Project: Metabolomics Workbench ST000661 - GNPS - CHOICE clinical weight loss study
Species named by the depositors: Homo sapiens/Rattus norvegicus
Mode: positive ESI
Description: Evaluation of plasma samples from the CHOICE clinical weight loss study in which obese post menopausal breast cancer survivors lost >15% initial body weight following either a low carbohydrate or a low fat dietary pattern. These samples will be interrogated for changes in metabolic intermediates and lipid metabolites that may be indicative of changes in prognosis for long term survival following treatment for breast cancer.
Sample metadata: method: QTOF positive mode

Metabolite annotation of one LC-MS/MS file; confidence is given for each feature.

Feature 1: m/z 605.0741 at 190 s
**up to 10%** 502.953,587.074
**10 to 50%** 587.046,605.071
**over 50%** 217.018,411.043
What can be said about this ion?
No confident match or formula.

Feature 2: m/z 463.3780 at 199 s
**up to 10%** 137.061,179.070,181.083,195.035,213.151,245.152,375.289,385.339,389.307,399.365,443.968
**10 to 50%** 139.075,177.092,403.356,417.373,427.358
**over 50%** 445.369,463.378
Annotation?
Likely formula C29H50O4 ([M+H]+, ion C29H51O4+).
Chance of each structure for C29H50O4 [M+H]+: 12% CC1=C(C)C(=O)C2(CCC(C)(O)CCCC(C)CCCC(C)CCCC(C)C)OC2(C)C1=O; 11% Alpha-Tocospiro A, CC(=O)C1(O)C(C)=C(C)C(=O)C12CCC(C)(CCCC(C)CCCC(C)CCCC(C)C)O2; 11% CC1=C(CCC(C)(O)CCCC(C)CCCC(C)CCCC(C)C)C(=O)C2(C)OC2(C)C1=O; 5% CC(=O)C12OC(C)(CCCC(C)CCCC(C)CCCC(C)C)CCC1(O)C(=O)C(C)=C2C; 3% CC1=C2CCC(C)(CCCC(C)CCCC(C)CCCC(C)C)OC23OC3(C)C(C)(O)C1=O; 58% not listed
Peaks: 137.061: C8H9O2+; 139.075: C8H11O2+; 177.092: C11H13O2+; 179.070: C10H11O3+; 213.151: C12H21O3+; 399.365: C28H47O+ (CH2O2 + H2O lost); 403.356: C27H47O2+ (C2H4O2 lost); 417.373: C28H49O2+ (CH2O2 lost); 427.358: C29H47O2+ (2 H2O lost); 445.369: C29H49O3+ (H2O lost); 463.378: precursor

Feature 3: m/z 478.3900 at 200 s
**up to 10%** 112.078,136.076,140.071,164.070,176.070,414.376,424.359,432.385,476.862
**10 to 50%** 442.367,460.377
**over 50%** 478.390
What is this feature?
Ion formula C29H52NO4+; adduct and structure open.
Peaks: 140.071: C7H10NO2+; 164.070: C9H10NO2+; 176.070: C10H10NO2+; 414.376: C28H48NO+ (CH2O2 + H2O lost); 424.359: C29H46NO+ (3 H2O lost); 432.385: C28H50NO2+ (CH2O2 lost); 442.367: C29H48NO2+ (2 H2O lost); 460.377: C29H50NO3+ (H2O lost); 478.390: precursor

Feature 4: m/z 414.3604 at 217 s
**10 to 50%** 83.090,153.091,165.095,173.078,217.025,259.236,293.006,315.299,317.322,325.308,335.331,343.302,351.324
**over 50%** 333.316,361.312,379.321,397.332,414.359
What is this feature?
Likely formula C24H44O4 ([M+NH4]+, ion C24H48NO4+).
Peaks: 153.091: C9H13O2+; 317.322: C23H41+ (CH7NO4 lost); 333.316: C23H41O+ (CH7NO3 lost); 335.331: C23H43O+ (CH5NO3 lost); 343.302: C24H39O+ (H9NO3 lost); 361.312: C24H41O2+ (2 H2O + NH3 lost); 379.321: C24H43O3+ (H2O + NH3 lost); 397.332: C24H45O4+ (NH3 lost); 414.359: precursor

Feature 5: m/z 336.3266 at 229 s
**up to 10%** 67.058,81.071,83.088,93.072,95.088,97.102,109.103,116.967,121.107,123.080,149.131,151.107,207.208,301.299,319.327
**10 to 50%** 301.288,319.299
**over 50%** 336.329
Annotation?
Ion formula C22H42NO+; adduct and structure open.
Peaks: 81.071: C6H9+; 97.102: C7H13+; 123.080: C8H11O+; 301.288: C22H37+ (H2O + NH3 lost); 319.299: C22H39O+ (NH3 lost); 336.329: precursor

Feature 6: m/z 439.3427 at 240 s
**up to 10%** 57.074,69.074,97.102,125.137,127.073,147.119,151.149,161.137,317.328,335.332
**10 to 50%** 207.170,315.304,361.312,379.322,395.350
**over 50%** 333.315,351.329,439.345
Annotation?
Likely formula C26H46O5 ([M+H]+, ion C26H47O5+).
Chance of each structure for C26H46O5 [M+H]+: 46% CCCCCCCCCCCCCCCCCC=C1CC(CO)(COC(C)=O)OC1=O; 54% not listed
Peaks: 97.102: C7H13+; 151.149: C11H19+; 315.304: C23H39+; 333.315: C23H41O+; 335.332: C23H43O+; 351.329: C23H43O2+ (C3H4O3 lost); 361.312: C24H41O2+ (C2H6O3 lost); 379.322: C24H43O3+ (C2H4O2 lost); 395.350: C25H47O3+ (CO2 lost); 439.345: precursor

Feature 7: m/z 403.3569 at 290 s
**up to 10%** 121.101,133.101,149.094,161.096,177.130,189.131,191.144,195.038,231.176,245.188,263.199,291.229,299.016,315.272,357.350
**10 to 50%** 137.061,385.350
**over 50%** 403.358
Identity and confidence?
Ion formula C27H47O2+; adduct and structure open.
Chance of each structure for C27H46O2 [M+H]+: 26% delta-Tocopherol, Cc1cc(O)cc2c1OC(C)(CCCC(C)CCCC(C)CCCC(C)C)CC2; 9% 5Alpha-Cholestan-3Beta-Ol-6-One, CC(C)CCCC(C)C1CCC2C3CC(=O)C4CC(O)CCC4(C)C3CCC12C; 4% 4-icosylbenzoic acid, CCCCCCCCCCCCCCCCCCCCc1ccc(C(=O)O)cc1; 3% CC1=CC(=O)C=C(CCC(C)CCCC(C)CCCC(C)CCCC(C)C)C1=O (in silico); 58% not listed
Peaks: 121.101: C9H13+; 133.101: C10H13+; 137.061: C8H9O2+; 161.096: C11H13O+; 191.144: C13H19O+; 231.176: C16H23O+; 357.350: C26H45+ (CH2O2 lost); 385.350: C27H45O+ (H2O lost); 403.358: precursor

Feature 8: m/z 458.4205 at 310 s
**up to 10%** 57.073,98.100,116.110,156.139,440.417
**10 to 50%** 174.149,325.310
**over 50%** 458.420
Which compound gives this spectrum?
Likely formula C27H55NO4 ([M+H]+, ion C27H56NO4+). Class: Fatty Acyls.
Chance of each structure for C27H55NO4 [M+H]+: 10% CCCCCCCCCCCCCCCCCC(=O)OC(C)CN(CC(C)O)CC(C)O (in silico); 90% not listed
Peaks: 156.139: C9H18NO+; 174.149: C9H20NO2+; 325.310: C21H41O2+; 458.420: precursor

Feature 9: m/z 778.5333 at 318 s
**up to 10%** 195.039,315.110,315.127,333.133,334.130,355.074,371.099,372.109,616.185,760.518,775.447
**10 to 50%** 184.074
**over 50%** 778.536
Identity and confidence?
Lipid: PC 36:6 (C44H76NO8P, [M+H]+).
Peaks: 184.074: C5H15NO4P+; 315.127: C21H17NO2+•; 778.536: precursor

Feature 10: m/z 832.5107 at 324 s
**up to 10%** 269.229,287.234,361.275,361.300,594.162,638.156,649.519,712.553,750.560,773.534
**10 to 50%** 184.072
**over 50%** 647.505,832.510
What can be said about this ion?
Fragments are those of a phosphatidylserine. Mass fits PS 40:8, C46H74NO10P, as [M+H]+. Sum composition; the individual chains are not resolved.
Peaks: 361.275: C23H37O3+; 649.519: C43H69O4+; 832.510: precursor

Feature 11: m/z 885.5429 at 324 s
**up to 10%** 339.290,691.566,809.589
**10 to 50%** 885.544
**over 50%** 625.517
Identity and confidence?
Likely formula C47H81O13P ([M+H]+, ion C47H82O13P+). Class: Glycerophospholipids.
Peaks: 339.290: C21H39O3+; 885.544: precursor

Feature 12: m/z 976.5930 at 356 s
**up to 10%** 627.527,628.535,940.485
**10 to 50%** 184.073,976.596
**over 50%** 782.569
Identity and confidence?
Not annotated.

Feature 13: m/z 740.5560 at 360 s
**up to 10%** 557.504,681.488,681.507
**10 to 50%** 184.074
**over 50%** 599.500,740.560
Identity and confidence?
Ion formula C42H79NO7P+; adduct and structure open.
Peaks: 184.074: C5H15NO4P+; 557.504: C34H70O3P+; 740.560: precursor

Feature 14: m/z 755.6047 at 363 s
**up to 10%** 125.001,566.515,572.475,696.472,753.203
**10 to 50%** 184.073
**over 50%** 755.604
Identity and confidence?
Level 3: SM 38:3;O2 | C43H83N2O6P | [M+H]+. Only the total of carbons and double bonds is known.
Peaks: 184.073: C5H15NO4P+; 755.604: precursor

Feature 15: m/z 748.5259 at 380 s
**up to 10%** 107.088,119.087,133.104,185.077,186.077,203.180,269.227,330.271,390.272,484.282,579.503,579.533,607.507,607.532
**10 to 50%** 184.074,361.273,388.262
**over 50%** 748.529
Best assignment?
Ion formula C43H75NO7P+; adduct and structure open. Class: Glycerophospholipids.
Peaks: 184.074: C5H15NO4P+; 269.227: C20H29+; 361.273: C23H37O3+; 484.282: C25H43NO6P+; 579.533: C37H71O4+; 748.529: precursor

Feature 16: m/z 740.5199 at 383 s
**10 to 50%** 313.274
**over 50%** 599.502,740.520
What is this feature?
Lipid: PE 36:4 (C41H74NO8P, [M+H]+).
Peaks: 313.274: C19H37O3+; 599.502: C39H67O4+; 740.520: precursor

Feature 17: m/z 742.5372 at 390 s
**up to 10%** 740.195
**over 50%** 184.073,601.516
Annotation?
Ion formula C41H77NO8P+; adduct and structure open. Class: Glycerophospholipids.
Peaks: 184.073: C5H15NO4P+

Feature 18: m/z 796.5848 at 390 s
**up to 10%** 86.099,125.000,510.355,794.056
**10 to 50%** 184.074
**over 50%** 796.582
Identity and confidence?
Ion formula C45H83NO8P+; adduct and structure open. Class: Glycerophospholipids.
Peaks: 125.000: C2H6O4P+; 184.074: C5H15NO4P+; 796.582: precursor

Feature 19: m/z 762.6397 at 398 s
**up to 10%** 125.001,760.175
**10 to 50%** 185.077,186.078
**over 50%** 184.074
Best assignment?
[M+H]+ of PC O-35:0, C43H88NO7P (rule-based lipid annotation). Only the total of carbons and double bonds is known.
Peaks: 184.074: C5H15NO4P+

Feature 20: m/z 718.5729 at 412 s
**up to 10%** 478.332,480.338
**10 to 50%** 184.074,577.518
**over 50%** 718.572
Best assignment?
Level 3: PC O-32:1 | C40H80NO7P | [M+H]+. Sum composition; the individual chains are not resolved.
Peaks: 184.074: C5H15NO4P+; 577.518: C37H69O4+; 718.572: precursor

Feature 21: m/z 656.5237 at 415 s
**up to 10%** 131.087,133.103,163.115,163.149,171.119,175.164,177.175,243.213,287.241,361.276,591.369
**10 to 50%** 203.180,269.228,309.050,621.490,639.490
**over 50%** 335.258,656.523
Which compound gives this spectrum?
Ion formula C41H70NO5+; adduct and structure open. Class: Glycerolipids.
Peaks: 133.103: C10H13+; 163.149: C12H19+; 203.180: C15H23+; 243.213: C18H27+; 269.228: C20H29+; 335.258: C21H35O3+; 361.276: C23H37O3+; 621.490: C41H65O4+ (H2O + NH3 lost); 656.523: precursor

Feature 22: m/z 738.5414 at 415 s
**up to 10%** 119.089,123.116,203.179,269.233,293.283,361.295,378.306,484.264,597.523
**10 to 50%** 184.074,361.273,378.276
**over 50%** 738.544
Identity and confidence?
Ion formula C42H77NO7P+; adduct and structure open. Class: Glycerophospholipids.
Peaks: 184.074: C5H15NO4P+; 203.179: C15H23+; 293.283: C20H37O+; 361.273: C23H37O3+; 378.276: C19H41NO4P+; 597.523: C40H69O3+; 738.544: precursor

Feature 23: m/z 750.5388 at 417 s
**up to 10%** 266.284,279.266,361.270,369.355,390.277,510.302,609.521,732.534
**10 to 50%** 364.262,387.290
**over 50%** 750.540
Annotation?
Likely formula C43H76NO7P ([M+H]+, ion C43H77NO7P+). Class: Glycerophospholipids.
Peaks: 387.290: C25H39O3+; 510.302: C27H45NO6P+; 732.534: C43H75NO6P+ (H2O lost); 750.540: precursor

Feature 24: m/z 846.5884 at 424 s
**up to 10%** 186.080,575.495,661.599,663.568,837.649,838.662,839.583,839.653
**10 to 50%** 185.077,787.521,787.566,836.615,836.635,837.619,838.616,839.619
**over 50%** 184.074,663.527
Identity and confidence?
Unassigned.

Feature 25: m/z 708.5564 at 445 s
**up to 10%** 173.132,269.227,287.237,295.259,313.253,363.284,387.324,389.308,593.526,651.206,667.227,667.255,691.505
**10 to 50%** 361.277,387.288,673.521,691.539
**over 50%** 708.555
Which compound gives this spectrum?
Lipid: DG 20:4_22:5 (C45H70O5, [M+NH4]+). Double-bond positions are not determined.
Peaks: 173.132: C13H17+; 269.227: C20H29+; 287.237: C20H31O+; 313.253: C22H33O+; 361.277: C23H37O3+; 387.288: C25H39O3+; 387.324: C26H43O2+; 673.521: C45H69O4+ (H2O + NH3 lost); 708.555: precursor

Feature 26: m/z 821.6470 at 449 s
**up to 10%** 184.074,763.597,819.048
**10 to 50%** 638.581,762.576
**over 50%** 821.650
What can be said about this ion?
Likely formula C46H91N2O6P ([M+Na]+, ion C46H91N2NaO6P+). Class: Sphingolipids.
Peaks: 762.576: C43H82NNaO6P+ (C3H9N lost); 763.597: C44H85NaO6P+ (C2H6N2 lost); 821.650: precursor

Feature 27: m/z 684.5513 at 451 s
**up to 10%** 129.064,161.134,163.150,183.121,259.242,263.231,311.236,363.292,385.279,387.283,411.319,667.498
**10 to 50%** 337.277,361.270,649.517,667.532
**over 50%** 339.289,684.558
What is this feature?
Ion formula C43H74NO5+; adduct and structure open. Class: Glycerolipids.
Peaks: 163.150: C12H19+; 259.242: C19H31+; 311.236: C22H31O+; 337.277: C24H35N+•; 339.289: C21H39O3+; 363.292: C23H39O3+; 649.517: C43H69O4+ (H2O + NH3 lost); 667.532: C43H71O5+ (NH3 lost); 684.558: precursor

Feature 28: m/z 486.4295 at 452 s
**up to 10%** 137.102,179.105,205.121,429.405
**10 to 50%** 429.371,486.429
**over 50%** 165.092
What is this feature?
Ion formula C32H56NO2+; adduct and structure open.
Peaks: 165.092: C10H13O2+; 205.121: C13H17O2+; 429.371: C29H49O2+ (C3H7N lost); 486.429: precursor

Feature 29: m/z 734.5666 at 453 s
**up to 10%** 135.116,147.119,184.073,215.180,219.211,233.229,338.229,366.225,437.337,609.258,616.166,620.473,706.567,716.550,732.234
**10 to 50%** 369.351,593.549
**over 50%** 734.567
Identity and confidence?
The ion is best explained as C40H81NO8P+.
Peaks: 135.116: C10H15+; 184.073: C5H15NO4P+; 215.180: C16H23+; 219.211: C16H27+; 369.351: C27H45+; 437.337: C23H50O5P+; 593.549: C38H73O4+; 734.567: precursor
